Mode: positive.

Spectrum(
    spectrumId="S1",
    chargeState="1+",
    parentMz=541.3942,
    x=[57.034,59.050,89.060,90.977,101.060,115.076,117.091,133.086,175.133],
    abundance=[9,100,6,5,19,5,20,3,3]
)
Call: PPG (9), CC(O)COC(C)COC(C)COC(C)COC(C)COC(C)COC(C)COC(C)COC(C)CO or a close isomer (C27H56O10, [M+H]+). Likely class: Organooxygen compounds. Observed at 48.9 min.
Peak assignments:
57.034 C3H5O+
59.050 C3H7O+
89.060 C4H9O2+
101.060 C5H9O2+
115.076 C6H11O2+
117.091 C6H13O2+
Possible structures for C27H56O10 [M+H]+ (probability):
PPG (9), CC(O)COC(C)COC(C)COC(C)COC(C)COC(C)COC(C)COC(C)COC(C)CO: 47%
other: 53%

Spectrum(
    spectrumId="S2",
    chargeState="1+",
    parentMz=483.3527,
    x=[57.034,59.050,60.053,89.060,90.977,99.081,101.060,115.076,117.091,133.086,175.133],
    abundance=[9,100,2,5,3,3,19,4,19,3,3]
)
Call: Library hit: PPG (8); C24H50O9; [M+H]+; O(CC(C)OCC(C)OCC(C)OCC(C)OCC(C)OCC(C)O)C(C)COC(C)CO. Belongs to Organic oxygen compounds > Organooxygen compounds. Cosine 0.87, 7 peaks. Observed at 48.9 min.
Peak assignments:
57.034 C3H5O+
59.050 C3H7O+
99.081 C6H11O+
115.076 C6H11O2+
117.091 C6H13O2+
175.133 C9H19O3+

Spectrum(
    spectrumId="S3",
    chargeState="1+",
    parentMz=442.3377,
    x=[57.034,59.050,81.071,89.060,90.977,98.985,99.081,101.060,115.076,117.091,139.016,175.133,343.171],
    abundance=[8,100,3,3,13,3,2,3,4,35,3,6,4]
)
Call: PPG (7), CC(O)COC(C)COC(C)COC(C)COC(C)COC(C)COC(C)CO or a close isomer (C21H44O8, [M+NH4]+). Likely class: Organooxygen compounds. Observed at 49.0 min.
Peak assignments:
57.034 C3H5O+
59.050 C3H7O+
115.076 C6H11O2+
117.091 C6H13O2+
175.133 C9H19O3+
Possible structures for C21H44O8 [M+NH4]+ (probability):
PPG (7), CC(O)COC(C)COC(C)COC(C)COC(C)COC(C)COC(C)CO: 34%
CC(O)COCC(C)OCC(C)OCC(C)OCC(C)OCC(C)OCC(C)O: 6%
other: 60%

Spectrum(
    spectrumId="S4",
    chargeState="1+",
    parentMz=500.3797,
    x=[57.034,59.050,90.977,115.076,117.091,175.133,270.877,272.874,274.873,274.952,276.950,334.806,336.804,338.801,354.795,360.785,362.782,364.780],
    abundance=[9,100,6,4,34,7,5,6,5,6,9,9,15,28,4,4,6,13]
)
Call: PPG (8), CC(O)COC(C)COC(C)COC(C)COC(C)COC(C)COC(C)COC(C)CO or a close isomer (C24H50O9, [M+NH4]+). Likely class: Organooxygen compounds. Observed at 49.0 min.
Peak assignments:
57.034 C3H5O+
59.050 C3H7O+
117.091 C6H13O2+
175.133 C9H19O3+
Possible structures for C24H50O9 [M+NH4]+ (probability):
PPG (8), CC(O)COC(C)COC(C)COC(C)COC(C)COC(C)COC(C)COC(C)CO: 36%
CC(O)COC(C)COC(C)COC(C)COCC(C)OCC(C)OCC(C)OCC(C)O: 10%
other: 54%

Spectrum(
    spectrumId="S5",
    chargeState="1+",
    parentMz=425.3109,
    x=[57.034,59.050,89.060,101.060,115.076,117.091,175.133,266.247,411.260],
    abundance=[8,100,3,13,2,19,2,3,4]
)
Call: Putatively PPG (7) (C21H44O8, [M+H]+): C(C)(COC(C)COC(C)COC(C)COC(C)COC(C)CO)OCC(C)O. (Organooxygen compounds). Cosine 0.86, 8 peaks. Observed at 49.0 min.
Peak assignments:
57.034 C3H5O+
59.050 C3H7O+
89.060 C4H9O2+
115.076 C6H11O2+
117.091 C6H13O2+
175.133 C9H19O3+

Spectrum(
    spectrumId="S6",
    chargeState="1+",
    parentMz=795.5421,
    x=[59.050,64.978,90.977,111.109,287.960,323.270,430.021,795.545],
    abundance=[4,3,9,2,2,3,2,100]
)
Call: Unassigned. Observed at 49.0 min.

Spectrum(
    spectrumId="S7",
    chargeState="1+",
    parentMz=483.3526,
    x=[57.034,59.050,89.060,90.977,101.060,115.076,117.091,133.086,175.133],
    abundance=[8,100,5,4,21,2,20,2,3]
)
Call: Neutral formula C24H50O9 ([M+H]+); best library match PPG (8), SMILES CC(O)COC(C)COC(C)COC(C)COC(C)COC(C)COC(C)COC(C)CO. (Organic oxygen compounds / Organooxygen compounds). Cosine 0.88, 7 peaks. Observed at 49.0 min.
Peak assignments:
57.034 C3H5O+
59.050 C3H7O+
115.076 C6H11O2+
117.091 C6H13O2+
175.133 C9H19O3+

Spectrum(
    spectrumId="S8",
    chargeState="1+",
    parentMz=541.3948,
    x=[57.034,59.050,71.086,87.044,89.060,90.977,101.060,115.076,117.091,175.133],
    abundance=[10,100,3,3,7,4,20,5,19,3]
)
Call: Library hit: PPG (9); C27H56O10; [M+H]+; CC(O)COC(C)COC(C)COC(C)COC(C)COC(C)COC(C)COC(C)COC(C)CO. (Organic oxygen compounds / Organooxygen compounds). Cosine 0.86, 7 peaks. Observed at 49.0 min.
Peak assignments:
57.034 C3H5O+
59.050 C3H7O+
115.076 C6H11O2+
117.091 C6H13O2+
175.133 C9H19O3+

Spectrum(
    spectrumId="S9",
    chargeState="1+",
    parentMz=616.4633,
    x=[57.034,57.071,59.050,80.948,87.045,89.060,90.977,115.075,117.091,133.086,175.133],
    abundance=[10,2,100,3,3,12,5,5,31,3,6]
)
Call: PPG (10), CC(O)COC(C)COC(C)COC(C)COC(C)COC(C)COC(C)COC(C)COC(C)COC(C)CO or a close isomer (C30H62O11, [M+NH4]+). Likely class: Organooxygen compounds. Observed at 49.0 min.
Peak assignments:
57.034 C3H5O+
59.050 C3H7O+
89.060 C4H9O2+
115.075 C6H11O2+
117.091 C6H13O2+
175.133 C9H19O3+
Possible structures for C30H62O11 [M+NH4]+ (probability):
PPG (10), CC(O)COC(C)COC(C)COC(C)COC(C)COC(C)COC(C)COC(C)COC(C)COC(C)CO: 40%
CC(O)COC(C)COC(C)COC(C)COC(C)COCC(C)OCC(C)OCC(C)OCC(C)OCC(C)O: 6%
other: 54%

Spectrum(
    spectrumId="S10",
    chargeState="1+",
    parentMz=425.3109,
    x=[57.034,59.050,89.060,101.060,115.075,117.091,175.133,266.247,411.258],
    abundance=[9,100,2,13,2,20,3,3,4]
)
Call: [M+H]+, C21H44O8, CC(O)COC(C)COC(C)COC(C)COC(C)COC(C)COC(C)CO, PPG (7) [level 2]. (Organic oxygen compounds / Organooxygen compounds). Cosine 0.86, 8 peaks. Observed at 49.1 min.
Peak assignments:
57.034 C3H5O+
59.050 C3H7O+
89.060 C4H9O2+
115.075 C6H11O2+
117.091 C6H13O2+
175.133 C9H19O3+

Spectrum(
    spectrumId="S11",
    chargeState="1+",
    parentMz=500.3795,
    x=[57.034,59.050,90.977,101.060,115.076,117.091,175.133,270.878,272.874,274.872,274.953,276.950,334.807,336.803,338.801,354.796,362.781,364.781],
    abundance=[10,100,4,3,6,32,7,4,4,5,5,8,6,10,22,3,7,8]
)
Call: PPG (8), CC(O)COC(C)COC(C)COC(C)COC(C)COC(C)COC(C)COC(C)CO or a close isomer (C24H50O9, [M+NH4]+). Likely class: Organooxygen compounds. Observed at 49.1 min.
Peak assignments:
57.034 C3H5O+
59.050 C3H7O+
115.076 C6H11O2+
117.091 C6H13O2+
175.133 C9H19O3+
Possible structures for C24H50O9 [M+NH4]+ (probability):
PPG (8), CC(O)COC(C)COC(C)COC(C)COC(C)COC(C)COC(C)COC(C)CO: 36%
CC(O)COC(C)COC(C)COC(C)COCC(C)OCC(C)OCC(C)OCC(C)O: 10%
other: 54%

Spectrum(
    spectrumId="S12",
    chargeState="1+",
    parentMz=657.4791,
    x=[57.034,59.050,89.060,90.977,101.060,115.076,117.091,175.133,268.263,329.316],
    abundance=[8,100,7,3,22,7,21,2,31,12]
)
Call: Best structure, with high confidence: PPG (11), CC(O)COC(C)COC(C)COC(C)COC(C)COC(C)COC(C)COC(C)COC(C)COC(C)COC(C)CO (C33H68O12, [M+H]+). Likely class: Organooxygen compounds. Observed at 49.1 min.
Peak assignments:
57.034 C3H5O+
59.050 C3H7O+
89.060 C4H9O2+
101.060 C5H9O2+
115.076 C6H11O2+
117.091 C6H13O2+
Possible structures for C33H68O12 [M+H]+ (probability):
PPG (11), CC(O)COC(C)COC(C)COC(C)COC(C)COC(C)COC(C)COC(C)COC(C)COC(C)COC(C)CO: 92%
other: 8%

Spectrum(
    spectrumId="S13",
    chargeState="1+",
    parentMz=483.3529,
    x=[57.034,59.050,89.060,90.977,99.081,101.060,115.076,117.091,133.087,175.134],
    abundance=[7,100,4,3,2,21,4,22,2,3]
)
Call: C24H50O9, seen as [M+H]+. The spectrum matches PPG (8), CC(O)COC(C)COC(C)COC(C)COC(C)COC(C)COC(C)COC(C)CO (MSI level 2). Class: Organooxygen compounds. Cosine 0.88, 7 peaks. Observed at 49.1 min.
Peak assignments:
57.034 C3H5O+
59.050 C3H7O+
99.081 C6H11O+
115.076 C6H11O2+
117.091 C6H13O2+
175.134 C9H19O3+

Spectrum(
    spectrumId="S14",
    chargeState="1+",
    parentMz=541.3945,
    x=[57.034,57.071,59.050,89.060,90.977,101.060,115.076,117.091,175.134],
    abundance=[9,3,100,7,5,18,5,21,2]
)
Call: Level 2: PPG (9) | C27H56O10 | [M+H]+ | CC(O)COC(C)COC(C)COC(C)COC(C)COC(C)COC(C)COC(C)COC(C)CO. (Organic oxygen compounds / Organooxygen compounds). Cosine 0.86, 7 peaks. Observed at 49.1 min.
Peak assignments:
57.034 C3H5O+
59.050 C3H7O+
115.076 C6H11O2+
117.091 C6H13O2+
175.134 C9H19O3+

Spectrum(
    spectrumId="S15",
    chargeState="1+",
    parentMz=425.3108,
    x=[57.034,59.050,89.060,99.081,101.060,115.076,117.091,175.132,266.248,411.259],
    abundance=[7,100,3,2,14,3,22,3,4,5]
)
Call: PPG (7), CC(O)COC(C)COC(C)COC(C)COC(C)COC(C)COC(C)CO or a close isomer (C21H44O8, [M+H]+). Likely class: Organooxygen compounds. Observed at 49.1 min.
Peak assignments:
57.034 C3H5O+
59.050 C3H7O+
101.060 C5H9O2+
117.091 C6H13O2+
Possible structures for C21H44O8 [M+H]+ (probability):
PPG (7), CC(O)COC(C)COC(C)COC(C)COC(C)COC(C)COC(C)CO: 49%
other: 51%

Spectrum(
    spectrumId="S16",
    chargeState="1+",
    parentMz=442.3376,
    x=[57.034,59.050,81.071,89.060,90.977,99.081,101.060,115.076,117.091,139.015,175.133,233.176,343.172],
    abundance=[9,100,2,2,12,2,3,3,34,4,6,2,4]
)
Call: PPG (7), CC(O)COC(C)COC(C)COC(C)COC(C)COC(C)COC(C)CO or a close isomer (C21H44O8, [M+NH4]+). Likely class: Organooxygen compounds. Observed at 49.2 min.
Peak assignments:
57.034 C3H5O+
59.050 C3H7O+
117.091 C6H13O2+
175.133 C9H19O3+
Possible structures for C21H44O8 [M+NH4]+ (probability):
PPG (7), CC(O)COC(C)COC(C)COC(C)COC(C)COC(C)COC(C)CO: 34%
CC(O)COCC(C)OCC(C)OCC(C)OCC(C)OCC(C)OCC(C)O: 6%
other: 60%

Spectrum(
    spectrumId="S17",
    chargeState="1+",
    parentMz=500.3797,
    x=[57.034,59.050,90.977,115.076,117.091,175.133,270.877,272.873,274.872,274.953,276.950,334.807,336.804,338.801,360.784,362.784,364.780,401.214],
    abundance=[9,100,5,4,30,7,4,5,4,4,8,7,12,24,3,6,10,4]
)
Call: PPG (8), CC(O)COC(C)COC(C)COC(C)COC(C)COC(C)COC(C)COC(C)CO or a close isomer (C24H50O9, [M+NH4]+). Likely class: Organooxygen compounds. Observed at 49.2 min.
Peak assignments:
57.034 C3H5O+
59.050 C3H7O+
115.076 C6H11O2+
117.091 C6H13O2+
175.133 C9H19O3+
Possible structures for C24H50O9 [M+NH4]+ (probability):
PPG (8), CC(O)COC(C)COC(C)COC(C)COC(C)COC(C)COC(C)COC(C)CO: 36%
CC(O)COC(C)COC(C)COC(C)COCC(C)OCC(C)OCC(C)OCC(C)O: 10%
other: 54%

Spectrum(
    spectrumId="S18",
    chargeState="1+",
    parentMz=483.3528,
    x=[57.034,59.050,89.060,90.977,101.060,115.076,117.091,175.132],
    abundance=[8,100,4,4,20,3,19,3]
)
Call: Neutral formula C24H50O9 ([M+H]+); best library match PPG (8), SMILES CC(O)COC(C)COC(C)COC(C)COC(C)COC(C)COC(C)COC(C)CO. Belongs to Organic oxygen compounds / Organooxygen compounds. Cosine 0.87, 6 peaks. Observed at 49.2 min.
Peak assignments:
57.034 C3H5O+
59.050 C3H7O+
115.076 C6H11O2+
117.091 C6H13O2+

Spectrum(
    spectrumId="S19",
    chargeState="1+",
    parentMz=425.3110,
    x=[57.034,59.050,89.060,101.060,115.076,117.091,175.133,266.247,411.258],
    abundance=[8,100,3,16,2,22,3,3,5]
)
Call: C21H44O8, seen as [M+H]+. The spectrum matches PPG (7), C(O)C(C)OCC(C)OCC(C)OCC(C)OCC(C)OCC(C)OCC(C)O (MSI level 2). Belongs to Organooxygen compounds. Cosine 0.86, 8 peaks. Observed at 49.2 min.
Peak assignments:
57.034 C3H5O+
59.050 C3H7O+
89.060 C4H9O2+
115.076 C6H11O2+
117.091 C6H13O2+
175.133 C9H19O3+

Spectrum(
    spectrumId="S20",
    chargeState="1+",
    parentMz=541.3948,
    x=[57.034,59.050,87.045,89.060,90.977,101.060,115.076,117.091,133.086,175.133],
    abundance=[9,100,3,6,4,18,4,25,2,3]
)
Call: Neutral formula C27H56O10 ([M+H]+); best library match PPG (9), SMILES CC(O)COC(C)COC(C)COC(C)COC(C)COC(C)COC(C)COC(C)COC(C)CO. Compound class: Organic oxygen compounds / Organooxygen compounds. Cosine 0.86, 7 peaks. Observed at 49.2 min.
Peak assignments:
57.034 C3H5O+
59.050 C3H7O+
115.076 C6H11O2+
117.091 C6H13O2+
175.133 C9H19O3+

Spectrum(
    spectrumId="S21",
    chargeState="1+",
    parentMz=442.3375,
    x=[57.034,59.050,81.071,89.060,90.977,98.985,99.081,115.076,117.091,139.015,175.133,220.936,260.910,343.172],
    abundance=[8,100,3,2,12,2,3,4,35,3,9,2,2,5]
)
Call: PPG (7), CC(O)COC(C)COC(C)COC(C)COC(C)COC(C)COC(C)CO or a close isomer (C21H44O8, [M+NH4]+). Likely class: Organooxygen compounds. Observed at 49.3 min.
Peak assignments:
57.034 C3H5O+
59.050 C3H7O+
115.076 C6H11O2+
117.091 C6H13O2+
175.133 C9H19O3+
Possible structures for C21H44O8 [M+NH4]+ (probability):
PPG (7), CC(O)COC(C)COC(C)COC(C)COC(C)COC(C)COC(C)CO: 34%
CC(O)COCC(C)OCC(C)OCC(C)OCC(C)OCC(C)OCC(C)O: 6%
other: 60%

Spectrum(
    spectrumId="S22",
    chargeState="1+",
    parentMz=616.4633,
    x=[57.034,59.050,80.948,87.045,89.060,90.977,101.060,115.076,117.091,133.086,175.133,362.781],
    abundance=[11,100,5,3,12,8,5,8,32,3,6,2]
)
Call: PPG (10), CC(O)COC(C)COC(C)COC(C)COC(C)COC(C)COC(C)COC(C)COC(C)COC(C)CO or a close isomer (C30H62O11, [M+NH4]+). Likely class: Organooxygen compounds. Observed at 49.3 min.
Peak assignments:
57.034 C3H5O+
59.050 C3H7O+
89.060 C4H9O2+
101.060 C5H9O2+
115.076 C6H11O2+
117.091 C6H13O2+
175.133 C9H19O3+
Possible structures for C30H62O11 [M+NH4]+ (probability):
PPG (10), CC(O)COC(C)COC(C)COC(C)COC(C)COC(C)COC(C)COC(C)COC(C)COC(C)CO: 39%
CC(O)COC(C)COC(C)COC(C)COC(C)COCC(C)OCC(C)OCC(C)OCC(C)OCC(C)O: 6%
other: 55%

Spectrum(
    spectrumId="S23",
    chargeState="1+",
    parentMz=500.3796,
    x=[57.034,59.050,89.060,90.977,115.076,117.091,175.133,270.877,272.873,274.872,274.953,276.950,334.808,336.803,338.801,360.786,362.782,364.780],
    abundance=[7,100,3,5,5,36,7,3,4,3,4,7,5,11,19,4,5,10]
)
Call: PPG (8), CC(O)COC(C)COC(C)COC(C)COC(C)COC(C)COC(C)COC(C)CO or a close isomer (C24H50O9, [M+NH4]+). Likely class: Organooxygen compounds. Observed at 49.3 min.
Peak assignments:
57.034 C3H5O+
59.050 C3H7O+
115.076 C6H11O2+
117.091 C6H13O2+
175.133 C9H19O3+
Possible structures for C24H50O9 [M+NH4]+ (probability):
PPG (8), CC(O)COC(C)COC(C)COC(C)COC(C)COC(C)COC(C)COC(C)CO: 36%
CC(O)COC(C)COC(C)COC(C)COCC(C)OCC(C)OCC(C)OCC(C)O: 10%
other: 54%

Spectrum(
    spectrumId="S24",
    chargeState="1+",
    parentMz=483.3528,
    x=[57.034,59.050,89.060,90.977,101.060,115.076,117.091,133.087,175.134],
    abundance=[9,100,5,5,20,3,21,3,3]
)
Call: Level 2: PPG (8) | C24H50O9 | [M+H]+ | CC(O)COC(C)COC(C)COC(C)COC(C)COC(C)COC(C)COC(C)CO. (Organic oxygen compounds > Organooxygen compounds). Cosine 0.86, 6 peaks. Observed at 49.3 min.
Peak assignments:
57.034 C3H5O+
59.050 C3H7O+
115.076 C6H11O2+
117.091 C6H13O2+
175.134 C9H19O3+

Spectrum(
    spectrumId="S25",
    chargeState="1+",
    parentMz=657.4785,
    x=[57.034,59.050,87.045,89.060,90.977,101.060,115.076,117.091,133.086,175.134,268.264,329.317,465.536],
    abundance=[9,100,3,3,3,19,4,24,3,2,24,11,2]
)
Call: Best structure, with high confidence: PPG (11), CC(O)COC(C)COC(C)COC(C)COC(C)COC(C)COC(C)COC(C)COC(C)COC(C)COC(C)CO (C33H68O12, [M+H]+). Likely class: Organooxygen compounds. Observed at 49.3 min.
Peak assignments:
57.034 C3H5O+
59.050 C3H7O+
101.060 C5H9O2+
117.091 C6H13O2+
Possible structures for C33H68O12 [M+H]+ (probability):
PPG (11), CC(O)COC(C)COC(C)COC(C)COC(C)COC(C)COC(C)COC(C)COC(C)COC(C)COC(C)CO: 91%
other: 9%

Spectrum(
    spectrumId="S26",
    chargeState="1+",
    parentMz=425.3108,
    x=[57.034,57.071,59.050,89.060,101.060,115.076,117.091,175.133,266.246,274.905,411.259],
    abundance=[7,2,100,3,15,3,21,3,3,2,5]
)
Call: PPG (7), CC(O)COC(C)COC(C)COC(C)COC(C)COC(C)COC(C)CO or a close isomer (C21H44O8, [M+H]+). Likely class: Organooxygen compounds. Observed at 49.3 min.
Peak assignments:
57.034 C3H5O+
59.050 C3H7O+
101.060 C5H9O2+
117.091 C6H13O2+
Possible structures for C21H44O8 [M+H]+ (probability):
PPG (7), CC(O)COC(C)COC(C)COC(C)COC(C)COC(C)COC(C)CO: 49%
other: 51%

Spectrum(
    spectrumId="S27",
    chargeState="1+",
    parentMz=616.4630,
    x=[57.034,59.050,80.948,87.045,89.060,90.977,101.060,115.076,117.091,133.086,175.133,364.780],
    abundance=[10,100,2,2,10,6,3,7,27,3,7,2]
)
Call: PPG (10), CC(O)COC(C)COC(C)COC(C)COC(C)COC(C)COC(C)COC(C)COC(C)COC(C)CO or a close isomer (C30H62O11, [M+NH4]+). Likely class: Organooxygen compounds. Observed at 49.4 min.
Peak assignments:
57.034 C3H5O+
59.050 C3H7O+
89.060 C4H9O2+
115.076 C6H11O2+
117.091 C6H13O2+
175.133 C9H19O3+
Possible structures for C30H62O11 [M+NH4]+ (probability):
PPG (10), CC(O)COC(C)COC(C)COC(C)COC(C)COC(C)COC(C)COC(C)COC(C)COC(C)CO: 40%
CC(O)COC(C)COC(C)COC(C)COC(C)COCC(C)OCC(C)OCC(C)OCC(C)OCC(C)O: 6%
other: 54%

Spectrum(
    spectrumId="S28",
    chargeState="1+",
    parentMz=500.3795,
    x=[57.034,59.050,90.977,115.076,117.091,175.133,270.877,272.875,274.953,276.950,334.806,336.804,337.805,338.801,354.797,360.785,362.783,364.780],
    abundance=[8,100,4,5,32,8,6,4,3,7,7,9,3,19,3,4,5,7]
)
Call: PPG (8), CC(O)COC(C)COC(C)COC(C)COC(C)COC(C)COC(C)COC(C)CO or a close isomer (C24H50O9, [M+NH4]+). Likely class: Organooxygen compounds. Observed at 49.4 min.
Peak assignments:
57.034 C3H5O+
59.050 C3H7O+
115.076 C6H11O2+
117.091 C6H13O2+
175.133 C9H19O3+
Possible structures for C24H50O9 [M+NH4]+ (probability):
PPG (8), CC(O)COC(C)COC(C)COC(C)COC(C)COC(C)COC(C)COC(C)CO: 36%
CC(O)COC(C)COC(C)COC(C)COCC(C)OCC(C)OCC(C)OCC(C)O: 10%
other: 54%

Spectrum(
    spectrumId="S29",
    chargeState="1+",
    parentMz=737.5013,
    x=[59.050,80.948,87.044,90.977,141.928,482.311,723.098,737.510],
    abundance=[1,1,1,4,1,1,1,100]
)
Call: No annotation. Observed at 49.4 min.

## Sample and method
Sample origin: Bathymodiolus gladius
Instrument: Q Exactive
Preparation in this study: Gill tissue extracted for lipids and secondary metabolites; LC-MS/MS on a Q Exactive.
This injection: material: gill tissue
Dataset: Bathymodiolus comp
Tags: metabolomics
